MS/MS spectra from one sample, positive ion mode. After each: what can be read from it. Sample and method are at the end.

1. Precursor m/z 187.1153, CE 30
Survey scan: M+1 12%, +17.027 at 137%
strong (>30%): 61.0110 [C2H5S+] 69.0700 [C5H9+] 79.0543 [C6H7+] 93.0700 [C7H9+ (C3H10OS lost)] 121.1013 [C9H13+ (CH6OS lost)] 187.1151 [C10H19OS+ (precursor)]
medium (5-30%): 55.0546 [C4H7+] 67.0544 [C5H7+] 81.0700 [C6H9+] 87.0266 [C4H7S+] 95.0857 [C7H11+ (C3H8OS lost)] 97.0649 [C6H9O+ (C4H10S lost)] 139.1118 [C9H15O+ (CH4S lost)] 159.1203 [C9H19S+ (CO lost)] 169.1047 [C10H17S+ (H2O lost)] 170.1178
weak (<5%): 71.0491 [C4H7O+] 75.0264 [C3H7S+] 83.0490 [C5H7O+] 88.0218 97.1012 111.1169 127.0751 141.0915
Identity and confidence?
The ion is C10H19OS+. Retention time: 1.1 min.

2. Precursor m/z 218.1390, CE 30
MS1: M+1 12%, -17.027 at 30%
strong (>30%): 183.1018 [C10H15O3+ (H2O + NH3 lost)]
medium (5-30%): 99.0442 [C5H7O2+] 155.1066 [C9H15O2+ (CH5NO2 lost)] 165.0912 [C10H13O2+ (2 H2O + NH3 lost)]
weak (<5%): 123.0806 127.0753 137.0964
Best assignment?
The ion is C10H20NO4+. Retention time: 1.1 min.

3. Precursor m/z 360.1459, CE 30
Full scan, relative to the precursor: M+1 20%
strong (>30%): 316.1083 [C19H14N3O2+ (CH4N2 lost)] 343.1191 [C20H15N4O2+ (NH3 lost)]
medium (5-30%): 171.0558 [C10H7N2O+] 298.0981 [C19H12N3O+ (CH6N2O lost)] 325.1088 [C20H13N4O+ (H2O + NH3 lost)]
weak (<5%): 343.1624
What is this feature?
Level 4: C20H17N5O2 | [M+H]+. Retention time: 1.1 min.

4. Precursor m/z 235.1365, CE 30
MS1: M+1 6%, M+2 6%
strong (>30%): 203.1102 [C10H19O2S+ (CH4O lost)]
medium (5-30%): 69.0700 [C5H9+] 93.0701 [C7H9+] 95.0855 [C7H11+] 111.1171 [C8H15+] 121.1011 [C9H13+] 139.1118 [C9H15O+ (C2H8O2S lost)] 171.1022 [C9H15O3+ (C2H8S lost)] 175.1148 [C9H19OS+ (C2H4O2 lost)] 235.1357 [C11H23O3S+ (precursor)]
weak (<5%): 70.0735 109.1015 115.0758 217.1233
What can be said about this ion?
Likely formula C11H22O3S ([M+H]+, ion C11H23O3S+). Retention time: 1.1 min.
Structure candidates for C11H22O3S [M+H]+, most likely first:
- COC(=O)CCCCCCCC[S+](C)[O-] (in silico), p=0.19
- not listed, p=0.81

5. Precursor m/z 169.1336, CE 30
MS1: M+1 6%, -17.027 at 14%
strong (>30%): 124.1122 [C8H14N+ (CH3NO lost)]
medium (5-30%): 79.0543 [C6H7+ (C3H10N2O lost)] 81.0699 [C6H9+ (C3H8N2O lost)] 107.0856 [C8H11+ (CH6N2O lost)] 152.1070 [C9H14NO+ (NH3 lost)] 169.1335 [C9H17N2O+ (precursor)]
weak (<5%): 58.0654 67.0544 [C5H7+] 82.0652 [C5H8N+ (C4H9NO lost)]
Annotation?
The ion is C9H17N2O+. Retention time: 1.1 min.

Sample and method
Sample origin: Arabidopsis thaliana
Instrument: Thermo Q Exactive HF hybrid Orbitrap
Sample: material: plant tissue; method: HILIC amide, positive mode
Study: Arabidopsis Nit1 knockout metabolomics
Accession: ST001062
